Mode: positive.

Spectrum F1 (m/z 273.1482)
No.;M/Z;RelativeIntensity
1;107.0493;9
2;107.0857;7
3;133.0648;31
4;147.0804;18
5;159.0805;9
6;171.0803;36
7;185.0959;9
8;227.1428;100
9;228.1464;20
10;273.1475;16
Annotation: The ion is C17H21O3+. Retention 308 s.
Peak formulas, by exact mass: 273.1475 C17H21O3+ precursor | 227.1428 C16H19O+ (CH2O2 lost) | 185.0959 C13H13O+ (C4H8O2 lost) | 171.0803 C12H11O+ (C5H10O2 lost) | 159.0805 C11H11O+ (C6H10O2 lost) | 147.0804 C10H11O+ (C7H10O2 lost) | 133.0648 C9H9O+ (C8H12O2 lost) | 107.0857 C8H11+ (C9H10O3 lost) | 107.0493 C7H7O+ (C10H14O2 lost)

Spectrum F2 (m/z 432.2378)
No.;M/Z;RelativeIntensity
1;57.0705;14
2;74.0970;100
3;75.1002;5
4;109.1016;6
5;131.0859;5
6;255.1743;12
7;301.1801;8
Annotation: Unassigned. Retention 309 s.

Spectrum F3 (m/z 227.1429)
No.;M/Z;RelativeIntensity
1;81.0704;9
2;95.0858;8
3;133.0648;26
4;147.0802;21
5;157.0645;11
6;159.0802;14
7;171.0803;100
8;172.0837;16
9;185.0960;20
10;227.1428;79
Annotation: The ion is C16H19O+. Retention 309 s.
Peak formulas, by exact mass: 227.1428 C16H19O+ precursor | 185.0960 C13H13O+ (C3H6 lost) | 171.0803 C12H11O+ (C4H8 lost) | 159.0802 C11H11O+ (C5H8 lost) | 157.0645 C11H9O+ (C5H10 lost) | 147.0802 C10H11O+ (C6H8 lost) | 133.0648 C9H9O+ (C7H10 lost) | 95.0858 C7H11+ (C9H8O lost) | 81.0704 C6H9+ (C10H10O lost)

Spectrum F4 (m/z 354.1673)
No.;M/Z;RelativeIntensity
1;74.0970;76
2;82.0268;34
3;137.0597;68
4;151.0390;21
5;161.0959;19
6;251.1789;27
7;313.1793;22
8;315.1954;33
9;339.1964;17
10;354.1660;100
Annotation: The ion is C19H25NNaO4+. This ion alone may not settle the call. Retention 311 s.
Peak formulas, by exact mass: 354.1660 C19H25NNaO4+ precursor | 161.0959 C11H13O+ (C8H12NNaO3 lost) | 151.0390 C8H7O3+ | 137.0597 C8H9O2+ | 82.0268 C2H5NNaO+ | 74.0970 C4H12N+

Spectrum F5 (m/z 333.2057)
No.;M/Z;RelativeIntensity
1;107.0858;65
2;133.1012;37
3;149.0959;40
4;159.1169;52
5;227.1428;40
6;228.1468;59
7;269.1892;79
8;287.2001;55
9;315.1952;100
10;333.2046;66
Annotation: The ion is C20H29O4+. Retention 312 s.
Peak formulas, by exact mass: 333.2046 C20H29O4+ precursor | 315.1952 C20H27O3+ (H2O lost) | 287.2001 C19H27O2+ (CH2O2 lost) | 269.1892 C19H25O+ (CH2O2 + H2O lost) | 227.1428 C16H19O+ (C4H10O3 lost) | 107.0858 C8H11+

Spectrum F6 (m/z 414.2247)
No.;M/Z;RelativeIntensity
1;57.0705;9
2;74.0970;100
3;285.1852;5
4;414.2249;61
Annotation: The ion is C22H33NNaO5+. This ion alone may not settle the call. Retention 313 s.
Peak formulas, by exact mass: 414.2249 C22H33NNaO5+ precursor | 285.1852 C19H25O2+ (C3H8NNaO3 lost) | 74.0970 C4H12N+ | 57.0705 C4H9+

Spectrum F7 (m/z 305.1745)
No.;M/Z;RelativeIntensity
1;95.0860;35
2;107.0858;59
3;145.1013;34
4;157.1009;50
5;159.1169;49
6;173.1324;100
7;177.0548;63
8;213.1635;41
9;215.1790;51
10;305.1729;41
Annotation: The ion is C18H25O4+. Retention 313 s.
Peak formulas, by exact mass: 305.1729 C18H25O4+ precursor | 215.1790 C16H23+ (C2H2O4 lost) | 213.1635 C16H21+ (C2H4O4 lost) | 177.0548 C10H9O3+ (C8H16O lost) | 157.1009 C12H13+ (C6H12O4 lost) | 107.0858 C8H11+ (C10H14O4 lost) | 95.0860 C7H11+

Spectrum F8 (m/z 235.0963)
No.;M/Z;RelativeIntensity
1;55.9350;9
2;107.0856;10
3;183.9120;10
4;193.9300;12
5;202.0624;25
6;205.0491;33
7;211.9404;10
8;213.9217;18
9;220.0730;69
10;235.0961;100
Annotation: Ion C13H15O4+, likely [M+H]+ of C13H14O4; structure open. Retention 313 s.
Peak formulas, by exact mass: 235.0961 C13H15O4+ precursor | 220.0730 C12H12O4+• | 205.0491 C11H9O4+ (C2H6 lost) | 202.0624 C12H10O3+• | 107.0856 C8H11+ (C5H4O4 lost)

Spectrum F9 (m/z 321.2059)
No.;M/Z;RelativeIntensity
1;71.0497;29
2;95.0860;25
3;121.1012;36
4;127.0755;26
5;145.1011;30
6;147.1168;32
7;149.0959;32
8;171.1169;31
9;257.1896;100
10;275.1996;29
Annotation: The ion is C19H29O4+. Retention 314 s.
Peak formulas, by exact mass: 257.1896 C18H25O+ (CH2O2 + H2O lost) | 127.0755 C7H11O2+ (C12H18O2 lost) | 95.0860 C7H11+ | 71.0497 C4H7O+

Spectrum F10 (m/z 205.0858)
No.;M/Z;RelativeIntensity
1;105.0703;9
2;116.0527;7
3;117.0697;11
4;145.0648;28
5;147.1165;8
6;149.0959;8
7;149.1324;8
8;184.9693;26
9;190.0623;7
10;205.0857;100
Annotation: The ion is C12H13O3+. Retention 318 s.
Peak formulas, by exact mass: 205.0857 C12H13O3+ precursor | 190.0623 C11H10O3+• | 145.0648 C10H9O+ (C2H4O2 lost) | 117.0697 C9H9+ (C3H4O3 lost) | 105.0703 C8H9+ (C4H4O3 lost)

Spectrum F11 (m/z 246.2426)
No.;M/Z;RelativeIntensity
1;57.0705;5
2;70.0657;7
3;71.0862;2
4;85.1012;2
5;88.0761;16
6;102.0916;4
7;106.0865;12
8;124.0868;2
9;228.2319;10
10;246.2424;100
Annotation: The ion is C14H32NO2+. Retention 321 s.
Peak formulas, by exact mass: 246.2424 C14H32NO2+ precursor | 228.2319 C14H30NO+ (H2O lost) | 85.1012 C6H13+ (C8H19NO2 lost) | 71.0862 C5H11+ (C9H21NO2 lost) | 57.0705 C4H9+ (C10H23NO2 lost)

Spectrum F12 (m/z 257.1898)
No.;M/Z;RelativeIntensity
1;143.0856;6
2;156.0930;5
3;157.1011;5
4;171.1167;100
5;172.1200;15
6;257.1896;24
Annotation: The ion is C18H25O+. Retention 321 s.
Peak formulas, by exact mass: 257.1896 C18H25O+ precursor | 157.1011 C12H13+ (C6H12O lost) | 143.0856 C11H11+ (C7H14O lost)

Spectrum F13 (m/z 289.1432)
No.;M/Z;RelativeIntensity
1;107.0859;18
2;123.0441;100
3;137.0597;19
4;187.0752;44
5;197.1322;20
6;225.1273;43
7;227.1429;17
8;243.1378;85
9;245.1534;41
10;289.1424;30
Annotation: Ion C17H21O4+, likely [M+H]+ of C17H20O4; structure open. Retention 323 s.
Peak formulas, by exact mass: 289.1424 C17H21O4+ precursor | 245.1534 C16H21O2+ (CO2 lost) | 243.1378 C16H19O2+ (CH2O2 lost) | 227.1429 C16H19O+ (CH2O3 lost) | 225.1273 C16H17O+ (CH2O2 + H2O lost) | 197.1322 C15H17+ (C2H4O4 lost) | 187.0752 C12H11O2+ (C5H10O2 lost) | 137.0597 C8H9O2+ (C9H12O2 lost) | 123.0441 C7H7O2+ (C10H14O2 lost) | 107.0859 C8H11+ (C9H10O4 lost)

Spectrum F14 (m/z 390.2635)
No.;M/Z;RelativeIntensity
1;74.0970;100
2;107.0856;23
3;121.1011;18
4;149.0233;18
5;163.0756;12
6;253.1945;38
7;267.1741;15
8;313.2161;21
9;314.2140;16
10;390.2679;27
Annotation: The ion is C23H36NO4+. Retention 323 s.
Peak formulas, by exact mass: 390.2679 C23H36NO4+ precursor | 313.2161 C21H29O2+ (C2H7NO2 lost) | 253.1945 C19H25+ (C4H11NO4 lost) | 163.0756 C10H11O2+ | 149.0233 C8H5O3+ | 107.0856 C8H11+ | 74.0970 C4H12N+

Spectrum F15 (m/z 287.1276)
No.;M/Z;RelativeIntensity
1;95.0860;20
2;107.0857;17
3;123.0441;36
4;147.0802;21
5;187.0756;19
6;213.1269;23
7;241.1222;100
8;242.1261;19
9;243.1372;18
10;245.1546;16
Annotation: Ion C17H19O4+, likely [M+H]+ of C17H18O4; structure open. Retention 325 s.
Peak formulas, by exact mass: 243.1372 C16H19O2+ (CO2 lost) | 241.1222 C16H17O2+ (CH2O2 lost) | 213.1269 C15H17O+ (C2H2O3 lost) | 187.0756 C12H11O2+ (C5H8O2 lost) | 147.0802 C10H11O+ (C7H8O3 lost) | 123.0441 C7H7O2+ (C10H12O2 lost) | 107.0857 C8H11+ (C9H8O4 lost) | 95.0860 C7H11+ (C10H8O4 lost)

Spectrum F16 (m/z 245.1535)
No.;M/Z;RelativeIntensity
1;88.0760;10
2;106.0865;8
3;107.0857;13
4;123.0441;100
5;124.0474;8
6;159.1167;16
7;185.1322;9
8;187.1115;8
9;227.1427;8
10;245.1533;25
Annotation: The ion is C16H21O2+. Retention 325 s.
Peak formulas, by exact mass: 245.1533 C16H21O2+ precursor | 227.1427 C16H19O+ (H2O lost) | 187.1115 C13H15O+ (C3H6O lost) | 185.1322 C14H17+ (C2H4O2 lost) | 123.0441 C7H7O2+ (C9H14 lost) | 107.0857 C8H11+ (C8H10O2 lost)

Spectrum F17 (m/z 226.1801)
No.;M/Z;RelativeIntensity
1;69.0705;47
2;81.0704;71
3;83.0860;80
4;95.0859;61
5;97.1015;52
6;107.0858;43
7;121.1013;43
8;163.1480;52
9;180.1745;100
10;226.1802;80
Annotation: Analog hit: FA 13:1;O2 | [M+H-H2O]+ | delta -0.9840 | +HN -O. That gives C13H24NO2+. Reads as O replaced by NH (such as acid to amide). The formula is firmer than the structure. Retention 329 s.
Peak formulas, by exact mass: 226.1802 C13H24NO2+ precursor | 180.1745 C12H22N+ (CH2O2 lost) | 163.1480 C12H19+ (CH5NO2 lost) | 107.0858 C8H11+ (C5H13NO2 lost) | 97.1015 C7H13+ (C6H11NO2 lost) | 95.0859 C7H11+ (C6H13NO2 lost) | 83.0860 C6H11+ (C7H13NO2 lost) | 81.0704 C6H9+ (C7H15NO2 lost) | 69.0705 C5H9+ (C8H15NO2 lost)

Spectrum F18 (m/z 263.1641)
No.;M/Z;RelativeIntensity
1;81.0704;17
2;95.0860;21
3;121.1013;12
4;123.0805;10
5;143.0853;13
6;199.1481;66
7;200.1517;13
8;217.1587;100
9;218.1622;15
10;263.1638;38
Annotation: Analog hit: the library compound | C=C1CCC2C(C)(C(=O)O)CCCC2(C)C1CCC(=CCO)CO | [M+H-H2O]+ | delta -56.0626 | -C4H8. Ion formula C16H23O3+. The scaffold is a hypothesis. Retention 329 s.
Peak formulas, by exact mass: 263.1638 C16H23O3+ precursor | 217.1587 C15H21O+ (CH2O2 lost) | 199.1481 C15H19+ (CH2O2 + H2O lost) | 143.0853 C11H11+ (C5H12O3 lost) | 95.0860 C7H11+ (C9H12O3 lost) | 81.0704 C6H9+ (C10H14O3 lost)

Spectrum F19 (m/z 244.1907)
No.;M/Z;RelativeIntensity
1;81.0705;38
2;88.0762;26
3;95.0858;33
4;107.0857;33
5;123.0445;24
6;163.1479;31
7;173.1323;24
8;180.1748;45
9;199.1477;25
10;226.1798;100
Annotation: The ion is C13H26NO3+. Retention 330 s.
Peak formulas, by exact mass: 226.1798 C13H24NO2+ (H2O lost) | 180.1748 C12H22N+ (CH2O2 + H2O lost) | 163.1479 C12H19+ (CH7NO3 lost) | 123.0445 C7H7O2+ (C6H19NO lost) | 107.0857 C8H11+ (C5H15NO3 lost) | 95.0858 C7H11+ (C6H15NO3 lost) | 81.0705 C6H9+ (C7H17NO3 lost)

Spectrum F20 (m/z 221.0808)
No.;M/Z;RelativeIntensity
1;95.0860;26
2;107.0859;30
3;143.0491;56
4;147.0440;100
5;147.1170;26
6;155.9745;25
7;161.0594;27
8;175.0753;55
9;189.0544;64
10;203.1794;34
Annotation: The ion is C12H13O4+. Retention 330 s.
Peak formulas, by exact mass: 189.0544 C11H9O3+ (CH4O lost) | 175.0753 C11H11O2+ (CH2O2 lost) | 161.0594 C10H9O2+ (C2H4O2 lost) | 147.0440 C9H7O2+ (C3H6O2 lost) | 143.0491 C10H7O+ (C2H6O3 lost) | 107.0859 C8H11+ (C4H2O4 lost)

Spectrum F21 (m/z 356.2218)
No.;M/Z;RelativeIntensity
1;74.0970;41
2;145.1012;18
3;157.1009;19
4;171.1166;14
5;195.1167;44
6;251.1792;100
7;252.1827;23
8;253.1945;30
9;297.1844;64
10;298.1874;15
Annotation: The ion is C22H30NO3+. Retention 332 s.
Peak formulas, by exact mass: 297.1844 C20H25O2+ (C2H5NO lost) | 253.1945 C19H25+ (C3H5NO3 lost) | 251.1792 C19H23+ (C3H7NO3 lost) | 195.1167 C15H15+ (C7H15NO3 lost) | 157.1009 C12H13+ (C10H17NO3 lost) | 74.0970 C4H12N+

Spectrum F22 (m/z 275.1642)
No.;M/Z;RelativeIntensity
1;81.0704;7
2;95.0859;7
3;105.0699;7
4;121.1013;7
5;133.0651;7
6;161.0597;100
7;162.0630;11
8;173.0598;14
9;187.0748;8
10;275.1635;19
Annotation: The ion is C17H23O3+. Retention 333 s.
Peak formulas, by exact mass: 275.1635 C17H23O3+ precursor | 187.0748 C12H11O2+ (C5H12O lost) | 173.0598 C11H9O2+ (C6H14O lost) | 161.0597 C10H9O2+ (C7H14O lost) | 133.0651 C9H9O+ (C8H14O2 lost) | 105.0699 C8H9+ (C9H14O3 lost) | 95.0859 C7H11+ (C10H12O3 lost) | 81.0704 C6H9+ (C11H14O3 lost)

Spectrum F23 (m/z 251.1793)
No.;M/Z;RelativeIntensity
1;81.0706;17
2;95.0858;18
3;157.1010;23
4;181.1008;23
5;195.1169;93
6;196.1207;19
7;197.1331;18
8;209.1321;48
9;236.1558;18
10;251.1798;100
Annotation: The ion is C19H23+. Retention 336 s.
Peak formulas, by exact mass: 251.1798 C19H23+ precursor | 236.1558 C18H20+• | 209.1321 C16H17+ (C3H6 lost) | 197.1331 C15H17+ (C4H6 lost) | 195.1169 C15H15+ (C4H8 lost) | 181.1008 C14H13+ (C5H10 lost) | 157.1010 C12H13+ (C7H10 lost) | 95.0858 C7H11+ (C12H12 lost) | 81.0706 C6H9+ (C13H14 lost)

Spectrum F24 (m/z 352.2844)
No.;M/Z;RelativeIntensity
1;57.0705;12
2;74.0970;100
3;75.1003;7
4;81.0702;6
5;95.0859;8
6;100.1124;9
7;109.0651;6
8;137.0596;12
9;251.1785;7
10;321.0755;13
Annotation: The ion is C21H38NO3+. Retention 337 s.
Peak formulas, by exact mass: 137.0596 C8H9O2+ | 109.0651 C7H9O+ | 95.0859 C7H11+ | 81.0702 C6H9+ | 57.0705 C4H9+

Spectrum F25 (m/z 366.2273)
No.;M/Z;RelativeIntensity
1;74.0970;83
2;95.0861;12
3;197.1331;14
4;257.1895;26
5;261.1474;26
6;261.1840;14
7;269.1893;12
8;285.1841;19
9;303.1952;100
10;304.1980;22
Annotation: The ion is C20H32NO5+. Retention 338 s.
Peak formulas, by exact mass: 303.1952 C19H27O3+ (CH5NO2 lost) | 285.1841 C19H25O2+ (CH7NO3 lost) | 269.1893 C19H25O+ (CH7NO4 lost) | 257.1895 C18H25O+ (C2H7NO4 lost) | 197.1331 C15H17+ (C5H15NO5 lost) | 95.0861 C7H11+

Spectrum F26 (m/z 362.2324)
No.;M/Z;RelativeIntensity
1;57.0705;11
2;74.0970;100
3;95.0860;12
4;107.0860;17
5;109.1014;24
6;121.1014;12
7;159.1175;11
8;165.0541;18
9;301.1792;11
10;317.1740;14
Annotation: The ion is C21H32NO4+. Retention 339 s.
Peak formulas, by exact mass: 317.1740 C19H25O4+ (C2H7N lost) | 301.1792 C19H25O3+ (C2H7NO lost) | 165.0541 C9H9O3+ (C12H23NO lost) | 109.1014 C8H13+ | 107.0860 C8H11+ | 95.0860 C7H11+ | 57.0705 C4H9+

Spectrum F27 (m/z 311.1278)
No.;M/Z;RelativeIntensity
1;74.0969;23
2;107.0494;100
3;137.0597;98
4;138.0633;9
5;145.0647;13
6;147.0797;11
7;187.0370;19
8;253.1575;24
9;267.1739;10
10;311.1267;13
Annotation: The ion is C19H19O4+. Retention 339 s.
Peak formulas, by exact mass: 311.1267 C19H19O4+ precursor | 147.0797 C10H11O+ (C9H8O3 lost) | 145.0647 C10H9O+ (C9H10O3 lost) | 137.0597 C8H9O2+ (C11H10O2 lost) | 107.0494 C7H7O+

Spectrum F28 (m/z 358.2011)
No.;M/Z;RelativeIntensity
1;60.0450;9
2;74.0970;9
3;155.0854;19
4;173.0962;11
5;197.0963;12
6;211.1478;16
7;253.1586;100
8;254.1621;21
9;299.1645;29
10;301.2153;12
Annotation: The ion is C21H28NO4+. Retention 340 s.
Peak formulas, by exact mass: 299.1645 C19H23O3+ (C2H5NO lost) | 253.1586 C18H21O+ (C3H7NO3 lost) | 211.1478 C16H19+ (C5H9NO4 lost) | 197.0963 C14H13O+ (C7H15NO3 lost) | 173.0962 C12H13O+ (C9H15NO3 lost) | 155.0854 C12H11+ | 74.0970 C4H12N+ | 60.0450 C2H6NO+

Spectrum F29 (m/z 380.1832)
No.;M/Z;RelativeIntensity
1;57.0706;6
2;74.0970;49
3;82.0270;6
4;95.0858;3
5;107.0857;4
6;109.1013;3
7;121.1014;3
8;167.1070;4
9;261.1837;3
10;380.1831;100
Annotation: The ion is C21H27NNaO4+. This ion alone may not settle the call. Retention 340 s.
Peak formulas, by exact mass: 380.1831 C21H27NNaO4+ precursor | 167.1070 C10H15O2+ | 109.1013 C8H13+ | 107.0857 C8H11+ | 95.0858 C7H11+ | 82.0270 C2H5NNaO+ | 74.0970 C4H12N+ | 57.0706 C4H9+

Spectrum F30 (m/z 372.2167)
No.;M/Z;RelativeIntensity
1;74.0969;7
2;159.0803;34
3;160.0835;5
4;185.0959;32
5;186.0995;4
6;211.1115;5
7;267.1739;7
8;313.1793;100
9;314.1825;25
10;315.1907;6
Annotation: The ion is C22H30NO4+. Retention 342 s.
Peak formulas, by exact mass: 313.1793 C20H25O3+ (C2H5NO lost) | 267.1739 C19H23O+ (C3H7NO3 lost) | 211.1115 C15H15O+ (C7H15NO3 lost) | 185.0959 C13H13O+ (C9H17NO3 lost) | 159.0803 C11H11O+

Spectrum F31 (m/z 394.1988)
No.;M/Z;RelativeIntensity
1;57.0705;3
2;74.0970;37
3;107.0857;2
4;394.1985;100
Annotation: The ion is C22H29NNaO4+. This ion alone may not settle the call. Retention 342 s.
Peak formulas, by exact mass: 394.1985 C22H29NNaO4+ precursor | 107.0857 C8H11+ | 74.0970 C4H12N+ | 57.0705 C4H9+

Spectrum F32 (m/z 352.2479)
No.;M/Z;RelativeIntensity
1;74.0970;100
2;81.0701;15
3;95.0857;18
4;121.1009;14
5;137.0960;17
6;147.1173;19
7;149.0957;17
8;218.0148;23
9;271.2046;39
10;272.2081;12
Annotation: The ion is C20H34NO4+. Retention 346 s.
Peak formulas, by exact mass: 137.0960 C9H13O+ | 95.0857 C7H11+ | 81.0701 C6H9+

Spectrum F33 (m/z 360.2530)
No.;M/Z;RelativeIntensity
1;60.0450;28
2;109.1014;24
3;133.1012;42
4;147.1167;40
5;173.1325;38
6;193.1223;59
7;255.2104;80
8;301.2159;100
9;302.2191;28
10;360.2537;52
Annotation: Ion C22H34NO3+, likely [M+H]+ of C22H33NO3; structure open. Retention 346 s.
Peak formulas, by exact mass: 360.2537 C22H34NO3+ precursor | 301.2159 C20H29O2+ (C2H5NO lost) | 255.2104 C19H27+ (C3H7NO3 lost) | 193.1223 C12H17O2+ (C10H17NO lost) | 109.1014 C8H13+ | 60.0450 C2H6NO+

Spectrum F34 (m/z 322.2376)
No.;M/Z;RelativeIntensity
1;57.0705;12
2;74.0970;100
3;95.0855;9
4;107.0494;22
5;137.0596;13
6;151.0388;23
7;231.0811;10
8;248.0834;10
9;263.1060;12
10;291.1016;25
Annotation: The ion is C19H32NO3+. Retention 349 s.
Peak formulas, by exact mass: 151.0388 C8H7O3+ (C11H25N lost) | 137.0596 C8H9O2+ (C11H23NO lost) | 107.0494 C7H7O+ | 95.0855 C7H11+ | 57.0705 C4H9+

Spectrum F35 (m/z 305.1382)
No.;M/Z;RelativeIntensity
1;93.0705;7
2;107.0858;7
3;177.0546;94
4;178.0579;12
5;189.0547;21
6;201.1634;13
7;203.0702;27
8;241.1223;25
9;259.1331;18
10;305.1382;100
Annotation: Ion C17H21O5+, likely [M+H]+ of C17H20O5; structure open. Retention 350 s.
Candidates for C17H20O5 [M+H]+, with the chance of each: CC1(C(=O)O)CCCC2(C)c3ccc(O)c(O)c3C(=O)CC12 (in silico) 7% | CC1(C(=O)O)CCCC2(C)c3cc(O)c(O)cc3C(=O)CC12 (in silico) 5% | none of these 88%
Peak formulas, by exact mass: 305.1382 C17H21O5+ precursor | 259.1331 C16H19O3+ (CH2O2 lost) | 241.1223 C16H17O2+ (CH2O2 + H2O lost) | 203.0702 C12H11O3+ (C5H10O2 lost) | 189.0547 C11H9O3+ (C6H12O2 lost) | 177.0546 C10H9O3+ (C7H12O2 lost) | 107.0858 C8H11+ (C9H10O5 lost) | 93.0705 C7H9+

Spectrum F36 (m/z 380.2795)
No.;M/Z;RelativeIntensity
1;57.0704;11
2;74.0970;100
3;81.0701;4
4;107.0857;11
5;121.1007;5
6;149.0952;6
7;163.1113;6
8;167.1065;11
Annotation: The ion is C22H38NO4+. Retention 351 s.
Peak formulas, by exact mass: 167.1065 C10H15O2+ | 163.1113 C11H15O+ | 107.0857 C8H11+ | 81.0701 C6H9+ | 74.0970 C4H12N+ | 57.0704 C4H9+

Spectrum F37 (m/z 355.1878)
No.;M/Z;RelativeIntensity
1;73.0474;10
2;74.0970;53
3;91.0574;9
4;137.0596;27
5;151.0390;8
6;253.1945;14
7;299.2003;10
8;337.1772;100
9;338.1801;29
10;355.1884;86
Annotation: Ion C20H28NaO4+, likely [M+Na]+ of C20H28O4; structure open. Retention 352 s.
Peak formulas, by exact mass: 355.1884 C20H28NaO4+ precursor | 337.1772 C20H26NaO3+ (H2O lost) | 253.1945 C19H25+ (CH3NaO4 lost) | 151.0390 C8H7O3+ | 137.0596 C8H9O2+

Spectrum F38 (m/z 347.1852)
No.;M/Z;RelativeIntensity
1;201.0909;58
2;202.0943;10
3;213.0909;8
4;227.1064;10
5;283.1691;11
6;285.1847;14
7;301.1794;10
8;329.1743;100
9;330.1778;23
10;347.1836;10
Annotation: The ion is C20H27O5+. Retention 352 s.
Peak formulas, by exact mass: 347.1836 C20H27O5+ precursor | 329.1743 C20H25O4+ (H2O lost) | 301.1794 C19H25O3+ (CH2O2 lost) | 285.1847 C19H25O2+ (CH2O3 lost) | 283.1691 C19H23O2+ (CH2O2 + H2O lost) | 227.1064 C15H15O2+ (C5H12O3 lost) | 213.0909 C14H13O2+ (C6H14O3 lost) | 201.0909 C13H13O2+ (C7H14O3 lost)

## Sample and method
Source given for the study: environmental samples
MS platform: Q Exactive HF
Preparation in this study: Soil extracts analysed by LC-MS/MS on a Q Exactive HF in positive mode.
Setting: forest
Material: forest soil
Method: positive mode LC-MS/MS, Q Exactive HF
Title: Tuebingen Forest Soil Meta-Metabolome
Tags: Soil, Meta-Metabolome
